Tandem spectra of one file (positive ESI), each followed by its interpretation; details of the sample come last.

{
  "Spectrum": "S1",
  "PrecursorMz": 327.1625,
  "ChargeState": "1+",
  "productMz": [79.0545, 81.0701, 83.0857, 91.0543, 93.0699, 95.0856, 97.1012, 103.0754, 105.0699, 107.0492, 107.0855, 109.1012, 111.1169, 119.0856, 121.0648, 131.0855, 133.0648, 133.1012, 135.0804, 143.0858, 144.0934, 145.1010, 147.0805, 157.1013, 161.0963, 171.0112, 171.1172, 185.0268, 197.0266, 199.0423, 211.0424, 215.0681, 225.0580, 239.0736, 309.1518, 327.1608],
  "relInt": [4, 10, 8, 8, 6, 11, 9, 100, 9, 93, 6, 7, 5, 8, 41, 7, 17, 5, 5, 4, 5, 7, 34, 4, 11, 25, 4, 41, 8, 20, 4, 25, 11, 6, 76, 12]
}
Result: Best ion formula, uncertain: C17H27O4S+. RT 8.4 min.
Peaks:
- 79.0545 C6H7+
- 81.0701 C6H9+
- 83.0857 C6H11+
- 91.0543 C7H7+
- 93.0699 C7H9+
- 95.0856 C7H11+
- 97.1012 C7H13+
- 103.0754 C5H11O2+
- 105.0699 C8H9+
- 107.0492 C7H7O+
- 107.0855 C8H11+
- 109.1012 C8H13+
- 111.1169 C8H15+
- 119.0856 C9H11+
- 121.0648 C8H9O+
- 131.0855 C10H11+
- 133.0648 C9H9O+
- 133.1012 C10H13+
- 135.0804 C9H11O+
- 143.0858 C11H11+
- 145.1010 C11H13+
- 147.0805 C10H11O+
- 157.1013 C12H13+
- 161.0963 C11H13O+
- 171.0112 C7H7O3S+
- 171.1172 C13H15+
- 185.0268 C8H9O3S+
- 197.0266 C9H9O3S+
- 199.0423 C9H11O3S+
- 211.0424 C10H11O3S+
- 225.0580 C11H13O3S+
- 239.0736 C12H15O3S+ (C5H12O lost)
- 309.1518 C17H25O3S+ (H2O lost)
- 327.1608 C17H27O4S+ precursor

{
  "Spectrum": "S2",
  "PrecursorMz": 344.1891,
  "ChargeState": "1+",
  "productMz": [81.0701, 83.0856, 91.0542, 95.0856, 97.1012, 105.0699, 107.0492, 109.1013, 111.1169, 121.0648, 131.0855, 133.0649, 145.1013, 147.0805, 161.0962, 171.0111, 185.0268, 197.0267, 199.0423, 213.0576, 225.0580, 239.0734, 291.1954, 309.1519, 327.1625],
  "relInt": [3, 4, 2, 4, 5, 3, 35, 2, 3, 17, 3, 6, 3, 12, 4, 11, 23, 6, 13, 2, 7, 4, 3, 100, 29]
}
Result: Best ion formula, uncertain: C17H30NO4S+. RT 8.4 min.
Peaks:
- 95.0856 C7H11+
- 97.1012 C7H13+
- 107.0492 C7H7O+
- 121.0648 C8H9O+
- 133.0649 C9H9O+
- 147.0805 C10H11O+
- 161.0962 C11H13O+
- 171.0111 C7H7O3S+
- 185.0268 C8H9O3S+
- 199.0423 C9H11O3S+
- 309.1519 C17H25O3S+ (H2O + NH3 lost)
- 327.1625 C17H27O4S+ (NH3 lost)

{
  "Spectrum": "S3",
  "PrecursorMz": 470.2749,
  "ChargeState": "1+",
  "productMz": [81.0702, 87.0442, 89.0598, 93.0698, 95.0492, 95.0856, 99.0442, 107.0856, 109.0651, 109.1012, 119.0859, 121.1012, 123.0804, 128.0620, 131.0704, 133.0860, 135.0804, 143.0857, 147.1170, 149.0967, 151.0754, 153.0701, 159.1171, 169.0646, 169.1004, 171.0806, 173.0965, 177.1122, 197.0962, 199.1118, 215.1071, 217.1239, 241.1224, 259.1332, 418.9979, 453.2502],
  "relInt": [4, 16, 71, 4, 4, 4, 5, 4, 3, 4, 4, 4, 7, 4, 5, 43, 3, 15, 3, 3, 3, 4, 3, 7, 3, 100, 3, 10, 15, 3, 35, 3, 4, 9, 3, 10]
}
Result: Likely formula C24H36O8 ([M+NH4]+, ion C24H40NO8+). RT 8.4 min.
Peaks:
- 81.0702 C6H9+
- 87.0442 C4H7O2+
- 89.0598 C4H9O2+
- 93.0698 C7H9+
- 95.0492 C6H7O+
- 95.0856 C7H11+
- 99.0442 C5H7O2+
- 107.0856 C8H11+
- 109.1012 C8H13+
- 119.0859 C9H11+
- 121.1012 C9H13+
- 123.0804 C8H11O+
- 131.0704 C6H11O3+
- 133.0860 C6H13O3+
- 143.0857 C11H11+
- 153.0701 C12H9+
- 169.0646 C12H9O+
- 171.0806 C12H11O+
- 177.1122 C8H17O4+
- 197.0962 C14H13O+
- 215.1071 C14H15O2+

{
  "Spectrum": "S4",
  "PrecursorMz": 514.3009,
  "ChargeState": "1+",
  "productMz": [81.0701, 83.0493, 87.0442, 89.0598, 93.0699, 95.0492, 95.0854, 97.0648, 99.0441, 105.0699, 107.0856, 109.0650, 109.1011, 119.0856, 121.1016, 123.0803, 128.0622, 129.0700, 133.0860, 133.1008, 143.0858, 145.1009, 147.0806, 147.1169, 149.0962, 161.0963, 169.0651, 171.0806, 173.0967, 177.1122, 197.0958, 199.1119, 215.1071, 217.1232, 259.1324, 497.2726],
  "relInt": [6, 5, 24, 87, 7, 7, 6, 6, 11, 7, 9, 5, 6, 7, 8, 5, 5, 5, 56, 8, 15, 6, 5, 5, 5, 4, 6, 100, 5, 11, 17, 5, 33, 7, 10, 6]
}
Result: Likely formula C26H40O9 ([M+NH4]+, ion C26H44NO9+). RT 8.5 min.
Peaks:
- 81.0701 C6H9+
- 83.0493 C5H7O+
- 87.0442 C4H7O2+
- 89.0598 C4H9O2+
- 93.0699 C7H9+
- 95.0492 C6H7O+
- 95.0854 C7H11+
- 97.0648 C6H9O+
- 99.0441 C5H7O2+
- 105.0699 C8H9+
- 107.0856 C8H11+
- 109.0650 C7H9O+
- 109.1011 C8H13+
- 119.0856 C9H11+
- 121.1016 C9H13+
- 123.0803 C8H11O+
- 129.0700 C10H9+
- 133.0860 C6H13O3+
- 133.1008 C10H13+
- 143.0858 C11H11+
- 145.1009 C11H13+
- 147.0806 C10H11O+
- 147.1169 C11H15+
- 149.0962 C10H13O+
- 161.0963 C11H13O+
- 169.0651 C12H9O+
- 171.0806 C12H11O+
- 173.0967 C12H13O+
- 177.1122 C8H17O4+
- 197.0958 C14H13O+
- 199.1119 C14H15O+
- 215.1071 C14H15O2+
- 217.1232 C14H17O2+
- 259.1324 C16H19O3+

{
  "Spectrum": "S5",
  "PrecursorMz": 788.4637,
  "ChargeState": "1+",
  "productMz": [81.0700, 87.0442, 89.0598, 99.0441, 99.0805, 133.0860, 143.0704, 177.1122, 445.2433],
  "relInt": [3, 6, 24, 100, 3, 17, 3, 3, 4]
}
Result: Likely formula C36H66O17 ([M+NH4]+, ion C36H70NO17+). RT 8.6 min.
Peaks:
- 87.0442 C4H7O2+
- 89.0598 C4H9O2+
- 99.0441 C5H7O2+
- 133.0860 C6H13O3+

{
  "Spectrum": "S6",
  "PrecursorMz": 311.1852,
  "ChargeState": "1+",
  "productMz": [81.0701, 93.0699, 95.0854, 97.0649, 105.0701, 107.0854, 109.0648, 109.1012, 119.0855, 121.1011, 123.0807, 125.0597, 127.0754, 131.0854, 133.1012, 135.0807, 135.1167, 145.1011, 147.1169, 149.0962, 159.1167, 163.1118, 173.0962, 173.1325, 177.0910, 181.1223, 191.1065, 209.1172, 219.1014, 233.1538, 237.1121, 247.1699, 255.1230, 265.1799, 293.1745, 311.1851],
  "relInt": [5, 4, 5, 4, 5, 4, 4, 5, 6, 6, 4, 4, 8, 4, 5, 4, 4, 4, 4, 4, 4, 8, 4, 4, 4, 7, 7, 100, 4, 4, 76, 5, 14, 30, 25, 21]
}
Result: The ion is C17H27O5+. RT 8.7 min.
Peaks:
- 81.0701 C6H9+
- 93.0699 C7H9+
- 95.0854 C7H11+
- 105.0701 C8H9+
- 107.0854 C8H11+
- 109.1012 C8H13+
- 119.0855 C9H11+
- 121.1011 C9H13+
- 123.0807 C8H11O+
- 127.0754 C7H11O2+
- 131.0854 C10H11+
- 133.1012 C10H13+
- 135.1167 C10H15+
- 163.1118 C11H15O+
- 173.1325 C13H17+
- 177.0910 C11H13O2+
- 181.1223 C11H17O2+
- 191.1065 C12H15O2+
- 209.1172 C12H17O3+
- 237.1121 C13H17O4+ (C4H10O lost)
- 247.1699 C16H23O2+ (CH2O2 + H2O lost)
- 255.1230 C13H19O5+ (C4H8 lost)
- 265.1799 C16H25O3+ (CH2O2 lost)
- 293.1745 C17H25O4+ (H2O lost)
- 311.1851 C17H27O5+ precursor

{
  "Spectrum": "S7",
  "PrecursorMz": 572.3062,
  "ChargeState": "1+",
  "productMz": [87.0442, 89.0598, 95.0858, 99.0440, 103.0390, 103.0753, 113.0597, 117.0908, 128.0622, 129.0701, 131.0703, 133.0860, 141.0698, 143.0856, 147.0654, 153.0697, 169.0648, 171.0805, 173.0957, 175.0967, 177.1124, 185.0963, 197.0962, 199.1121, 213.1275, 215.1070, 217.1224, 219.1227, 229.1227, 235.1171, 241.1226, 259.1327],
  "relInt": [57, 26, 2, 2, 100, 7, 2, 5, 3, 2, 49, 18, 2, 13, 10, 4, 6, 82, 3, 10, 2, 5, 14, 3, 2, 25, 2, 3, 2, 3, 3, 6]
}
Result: Likely formula C28H42O11 ([M+NH4]+, ion C28H46NO11+). RT 8.7 min.
Ranked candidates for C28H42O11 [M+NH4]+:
- 7% O=C(O)COCCOCCOCCOCCOCCOCCOCCOCCOc1cccc2ccccc12 (in silico)
- 3% O=C(O)COCCOCCOCCOCCOCCOCCOCCOCCOc1ccc2ccccc2c1 (in silico)
- 90% something else
Peaks:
- 87.0442 C4H7O2+
- 89.0598 C4H9O2+
- 103.0390 C4H7O3+
- 103.0753 C5H11O2+
- 117.0908 C6H13O2+
- 131.0703 C6H11O3+
- 133.0860 C6H13O3+
- 143.0856 C11H11+
- 147.0654 C6H11O4+
- 153.0697 C12H9+
- 169.0648 C12H9O+
- 171.0805 C12H11O+
- 175.0967 C8H15O4+
- 185.0963 C13H13O+
- 197.0962 C14H13O+
- 215.1070 C14H15O2+
- 259.1327 C16H19O3+

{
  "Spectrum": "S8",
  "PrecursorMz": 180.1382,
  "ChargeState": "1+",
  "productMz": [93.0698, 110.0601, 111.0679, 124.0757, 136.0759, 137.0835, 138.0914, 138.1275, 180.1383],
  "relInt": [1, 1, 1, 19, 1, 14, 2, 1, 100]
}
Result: The ion is C11H18NO+. RT 8.8 min.
Peaks:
- 110.0601 C6H8NO+ (C5H10 lost)
- 124.0757 C7H10NO+ (C4H8 lost)
- 137.0835 C8H11NO+•
- 138.0914 C8H12NO+ (C3H6 lost)
- 180.1383 C11H18NO+ precursor

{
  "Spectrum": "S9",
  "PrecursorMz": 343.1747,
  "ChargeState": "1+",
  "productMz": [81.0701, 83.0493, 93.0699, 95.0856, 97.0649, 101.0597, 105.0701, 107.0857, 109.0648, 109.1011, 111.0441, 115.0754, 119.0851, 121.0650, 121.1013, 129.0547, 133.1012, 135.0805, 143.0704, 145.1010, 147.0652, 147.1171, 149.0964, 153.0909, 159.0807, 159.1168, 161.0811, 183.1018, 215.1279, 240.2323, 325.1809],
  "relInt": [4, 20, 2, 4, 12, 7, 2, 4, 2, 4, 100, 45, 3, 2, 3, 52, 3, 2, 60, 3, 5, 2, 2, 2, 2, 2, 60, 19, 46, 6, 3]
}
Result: The ion is C17H27O7+. RT 8.9 min.
Peaks:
- 83.0493 C5H7O+
- 95.0856 C7H11+
- 97.0649 C6H9O+
- 101.0597 C5H9O2+
- 107.0857 C8H11+
- 111.0441 C6H7O2+
- 115.0754 C6H11O2+
- 129.0547 C6H9O3+
- 143.0704 C7H11O3+
- 147.0652 C6H11O4+
- 161.0811 C7H13O4+
- 183.1018 C10H15O3+
- 215.1279 C11H19O4+

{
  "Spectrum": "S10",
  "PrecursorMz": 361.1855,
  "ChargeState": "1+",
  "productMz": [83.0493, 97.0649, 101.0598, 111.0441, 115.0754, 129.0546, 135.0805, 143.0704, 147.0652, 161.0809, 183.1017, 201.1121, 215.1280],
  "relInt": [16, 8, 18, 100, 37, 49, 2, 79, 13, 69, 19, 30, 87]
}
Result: The ion is C17H29O8+. RT 8.9 min.
Peaks:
- 83.0493 C5H7O+
- 97.0649 C6H9O+
- 101.0598 C5H9O2+
- 111.0441 C6H7O2+
- 115.0754 C6H11O2+
- 129.0546 C6H9O3+
- 143.0704 C7H11O3+
- 147.0652 C6H11O4+
- 161.0809 C7H13O4+
- 183.1017 C10H15O3+
- 201.1121 C10H17O4+
- 215.1280 C11H19O4+

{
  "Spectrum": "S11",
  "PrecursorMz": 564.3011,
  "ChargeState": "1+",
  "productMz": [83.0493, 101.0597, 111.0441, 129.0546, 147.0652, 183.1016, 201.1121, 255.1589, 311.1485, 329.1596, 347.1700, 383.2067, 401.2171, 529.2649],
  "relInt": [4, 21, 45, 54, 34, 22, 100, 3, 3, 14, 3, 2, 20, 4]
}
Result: Likely formula C26H42O12 ([M+NH4]+, ion C26H46NO12+). Class: Carboxylic acids and derivatives. RT 8.9 min.
Ranked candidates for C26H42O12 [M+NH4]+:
- 18% O=C(O)CCCCC(=O)OCCCCOC(=O)CCCCC(=O)OCCCCOC(=O)CCCCC(=O)O (in silico)
- 82% something else
Peaks:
- 83.0493 C5H7O+
- 101.0597 C5H9O2+
- 111.0441 C6H7O2+
- 129.0546 C6H9O3+
- 147.0652 C6H11O4+
- 183.1016 C10H15O3+
- 201.1121 C10H17O4+
- 329.1596 C16H25O7+
- 401.2171 C20H33O8+
- 529.2649 C26H41O11+ (H2O + NH3 lost)

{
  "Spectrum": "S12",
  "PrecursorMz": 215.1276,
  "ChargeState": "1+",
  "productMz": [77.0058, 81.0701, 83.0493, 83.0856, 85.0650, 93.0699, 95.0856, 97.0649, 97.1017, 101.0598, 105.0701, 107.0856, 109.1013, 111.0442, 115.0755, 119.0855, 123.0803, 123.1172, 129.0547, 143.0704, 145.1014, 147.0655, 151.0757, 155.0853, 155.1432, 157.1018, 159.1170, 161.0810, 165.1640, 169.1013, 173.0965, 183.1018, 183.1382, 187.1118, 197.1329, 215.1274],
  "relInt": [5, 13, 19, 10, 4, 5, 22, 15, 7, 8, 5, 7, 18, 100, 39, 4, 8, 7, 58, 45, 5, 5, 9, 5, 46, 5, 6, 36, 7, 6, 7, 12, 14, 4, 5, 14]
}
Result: The ion is C11H19O4+. Possibly formed in the source. RT 8.9 min.
Peaks:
- 81.0701 C6H9+
- 83.0493 C5H7O+
- 83.0856 C6H11+
- 85.0650 C5H9O+
- 93.0699 C7H9+
- 95.0856 C7H11+
- 97.0649 C6H9O+
- 97.1017 C7H13+
- 101.0598 C5H9O2+
- 105.0701 C8H9+
- 107.0856 C8H11+
- 109.1013 C8H13+
- 111.0442 C6H7O2+
- 115.0755 C6H11O2+
- 119.0855 C9H11+ (C2H8O4 lost)
- 123.0803 C8H11O+ (C3H8O3 lost)
- 123.1172 C9H15+ (C2H4O4 lost)
- 129.0547 C6H9O3+ (C5H10O lost)
- 143.0704 C7H11O3+ (C4H8O lost)
- 147.0655 C6H11O4+ (C5H8 lost)
- 151.0757 C9H11O2+ (C2H8O2 lost)
- 161.0810 C7H13O4+ (C4H6 lost)
- 183.1018 C10H15O3+ (CH4O lost)
- 215.1274 C11H19O4+ precursor

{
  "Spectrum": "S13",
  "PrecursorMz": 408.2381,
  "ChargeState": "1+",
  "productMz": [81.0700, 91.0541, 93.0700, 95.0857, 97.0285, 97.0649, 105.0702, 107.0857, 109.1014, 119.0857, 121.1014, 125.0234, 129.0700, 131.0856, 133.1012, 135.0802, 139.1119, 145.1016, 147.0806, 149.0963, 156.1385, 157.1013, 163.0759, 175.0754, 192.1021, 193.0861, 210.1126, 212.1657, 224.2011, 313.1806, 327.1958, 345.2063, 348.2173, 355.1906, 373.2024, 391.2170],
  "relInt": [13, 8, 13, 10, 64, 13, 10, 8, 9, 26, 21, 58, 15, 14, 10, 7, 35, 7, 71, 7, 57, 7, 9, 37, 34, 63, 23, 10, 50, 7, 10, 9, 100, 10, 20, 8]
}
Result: The ion is C22H34NO6+. RT 9.0 min.
Peaks:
- 81.0700 C6H9+
- 91.0541 C7H7+
- 93.0700 C7H9+
- 95.0857 C7H11+
- 97.0285 C5H5O2+
- 97.0649 C6H9O+
- 105.0702 C8H9+
- 107.0857 C8H11+
- 109.1014 C8H13+
- 119.0857 C9H11+
- 121.1014 C9H13+
- 125.0234 C6H5O3+
- 129.0700 C10H9+
- 131.0856 C10H11+
- 133.1012 C10H13+
- 135.0802 C9H11O+
- 139.1119 C9H15O+
- 145.1016 C11H13+
- 147.0806 C10H11O+
- 149.0963 C10H13O+
- 156.1385 C9H18NO+
- 157.1013 C12H13+
- 163.0759 C10H11O2+
- 175.0754 C11H11O2+
- 192.1021 C11H14NO2+
- 193.0861 C11H13O3+
- 210.1126 C11H16NO3+
- 224.2011 C14H26NO+
- 313.1806 C20H25O3+ (C2H9NO3 lost)
- 327.1958 C21H27O3+ (CH7NO3 lost)
- 345.2063 C21H29O4+ (CH5NO2 lost)
- 348.2173 C20H30NO4+ (C2H4O2 lost)
- 355.1906 C22H27O4+ (2 H2O + NH3 lost)

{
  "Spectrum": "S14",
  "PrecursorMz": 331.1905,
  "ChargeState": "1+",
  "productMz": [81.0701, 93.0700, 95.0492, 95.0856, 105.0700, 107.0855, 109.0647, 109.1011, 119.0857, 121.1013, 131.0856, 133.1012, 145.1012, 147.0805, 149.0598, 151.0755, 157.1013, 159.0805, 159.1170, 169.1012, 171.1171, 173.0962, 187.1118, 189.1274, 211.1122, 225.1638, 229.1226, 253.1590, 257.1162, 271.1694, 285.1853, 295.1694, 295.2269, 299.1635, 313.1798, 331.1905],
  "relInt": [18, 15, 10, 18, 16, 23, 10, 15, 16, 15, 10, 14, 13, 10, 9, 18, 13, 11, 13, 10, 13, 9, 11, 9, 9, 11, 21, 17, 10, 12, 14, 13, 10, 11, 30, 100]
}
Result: The ion is C20H27O4+. RT 9.1 min.
Peaks:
- 81.0701 C6H9+
- 93.0700 C7H9+
- 95.0492 C6H7O+
- 95.0856 C7H11+
- 105.0700 C8H9+
- 107.0855 C8H11+
- 109.0647 C7H9O+
- 109.1011 C8H13+
- 119.0857 C9H11+
- 121.1013 C9H13+
- 131.0856 C10H11+
- 133.1012 C10H13+
- 145.1012 C11H13+
- 147.0805 C10H11O+
- 149.0598 C9H9O2+
- 151.0755 C9H11O2+
- 157.1013 C12H13+
- 159.0805 C11H11O+
- 159.1170 C12H15+
- 169.1012 C13H13+
- 171.1171 C13H15+
- 173.0962 C12H13O+
- 187.1118 C13H15O+
- 189.1274 C13H17O+
- 211.1122 C15H15O+
- 225.1638 C17H21+
- 229.1226 C15H17O2+
- 253.1590 C18H21O+ (C2H6O3 lost)
- 271.1694 C18H23O2+ (C2H4O2 lost)
- 285.1853 C19H25O2+ (CH2O2 lost)
- 295.1694 C20H23O2+ (2 H2O lost)
- 299.1635 C19H23O3+ (CH4O lost)
- 313.1798 C20H25O3+ (H2O lost)
- 331.1905 C20H27O4+ precursor

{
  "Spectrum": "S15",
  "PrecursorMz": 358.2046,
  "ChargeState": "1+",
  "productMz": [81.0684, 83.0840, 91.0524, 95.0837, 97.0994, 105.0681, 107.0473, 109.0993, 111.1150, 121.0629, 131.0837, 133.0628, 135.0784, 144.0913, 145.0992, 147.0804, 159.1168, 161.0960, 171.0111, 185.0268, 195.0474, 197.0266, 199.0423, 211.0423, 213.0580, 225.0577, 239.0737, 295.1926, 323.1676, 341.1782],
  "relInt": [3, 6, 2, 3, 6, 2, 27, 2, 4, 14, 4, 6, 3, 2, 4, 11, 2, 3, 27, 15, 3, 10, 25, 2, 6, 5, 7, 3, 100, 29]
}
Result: Likely formula C18H28O4S ([M+NH4]+, ion C18H32NO4S+). RT 9.2 min.
Peaks:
- 147.0804 C10H11O+
- 171.0111 C7H7O3S+
- 185.0268 C8H9O3S+
- 199.0423 C9H11O3S+
- 213.0580 C10H13O3S+
- 323.1676 C18H27O3S+ (H2O + NH3 lost)
- 341.1782 C18H29O4S+ (NH3 lost)

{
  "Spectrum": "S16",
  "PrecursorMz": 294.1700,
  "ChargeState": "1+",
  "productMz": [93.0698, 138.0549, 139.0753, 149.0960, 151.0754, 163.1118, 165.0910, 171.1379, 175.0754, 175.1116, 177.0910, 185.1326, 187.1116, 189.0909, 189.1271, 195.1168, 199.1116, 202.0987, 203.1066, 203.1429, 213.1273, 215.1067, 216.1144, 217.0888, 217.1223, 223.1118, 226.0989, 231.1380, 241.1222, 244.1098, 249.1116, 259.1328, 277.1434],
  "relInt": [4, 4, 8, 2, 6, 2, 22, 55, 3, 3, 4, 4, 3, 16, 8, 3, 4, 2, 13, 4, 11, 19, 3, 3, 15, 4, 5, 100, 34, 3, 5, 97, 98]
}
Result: Likely formula C16H20O4 ([M+NH4]+, ion C16H24NO4+). RT 9.2 min.
Ranked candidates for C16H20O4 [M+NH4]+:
- 24% CC1=C(C)C(=O)C(CCC2(C)CCC(=O)O2)=C(C)C1=O
- 16% CC(=CCC1=C(C)C(=O)C(C)=C(C)C1=O)CCC(=O)O
- 60% something else
Peaks:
- 93.0698 C7H9+
- 139.0753 C8H11O2+
- 151.0754 C9H11O2+
- 165.0910 C10H13O2+
- 171.1379 C10H19O2+
- 177.0910 C11H13O2+
- 189.0909 C12H13O2+
- 189.1271 C13H17O+
- 203.1066 C13H15O2+ (C3H9NO2 lost)
- 203.1429 C14H19O+ (C2H5NO3 lost)
- 213.1273 C15H17O+ (CH7NO3 lost)
- 215.1067 C14H15O2+ (C2H9NO2 lost)
- 217.1223 C14H17O2+ (C2H7NO2 lost)
- 231.1380 C15H19O2+ (CH5NO2 lost)
- 241.1222 C16H17O2+ (2 H2O + NH3 lost)
- 249.1116 C14H17O4+ (C2H7N lost)
- 259.1328 C16H19O3+ (H2O + NH3 lost)
- 277.1434 C16H21O4+ (NH3 lost)

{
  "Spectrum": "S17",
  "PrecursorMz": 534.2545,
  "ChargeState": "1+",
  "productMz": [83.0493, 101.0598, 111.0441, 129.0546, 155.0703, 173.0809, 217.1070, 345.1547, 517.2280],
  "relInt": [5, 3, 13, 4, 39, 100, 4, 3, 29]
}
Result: Likely formula C24H36O12 ([M+NH4]+, ion C24H40NO12+). RT 9.2 min.
Ranked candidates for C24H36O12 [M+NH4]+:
- 22% O=C1CCCCC(=O)OCCOC(=O)CCCCC(=O)OCCOC(=O)CCCCC(=O)OCCO1 (in silico)
- 78% something else
Peaks:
- 83.0493 C5H7O+
- 111.0441 C6H7O2+
- 155.0703 C8H11O3+
- 173.0809 C8H13O4+
- 517.2280 C24H37O12+ (NH3 lost)

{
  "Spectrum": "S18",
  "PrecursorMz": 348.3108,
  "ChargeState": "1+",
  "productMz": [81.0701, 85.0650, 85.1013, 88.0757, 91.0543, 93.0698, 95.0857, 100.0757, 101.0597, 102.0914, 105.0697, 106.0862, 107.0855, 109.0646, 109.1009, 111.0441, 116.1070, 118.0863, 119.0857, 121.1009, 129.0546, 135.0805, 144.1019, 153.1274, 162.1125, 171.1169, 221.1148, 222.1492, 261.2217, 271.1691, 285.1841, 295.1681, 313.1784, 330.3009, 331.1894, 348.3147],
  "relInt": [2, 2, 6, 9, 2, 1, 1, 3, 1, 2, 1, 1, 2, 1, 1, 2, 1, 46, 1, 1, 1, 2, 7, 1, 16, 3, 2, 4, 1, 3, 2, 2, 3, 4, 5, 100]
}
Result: No annotation. RT 9.3 min.

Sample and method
Source given for the study: environmental samples
MS platform: Q Exactive
Study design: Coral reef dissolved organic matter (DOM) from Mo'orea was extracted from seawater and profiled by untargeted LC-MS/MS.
Method: Q Exactive LC-MS/MS, PPL extract
Material: seawater DOM (PPL extract)
Setting: coral reef, Mo'orea
Data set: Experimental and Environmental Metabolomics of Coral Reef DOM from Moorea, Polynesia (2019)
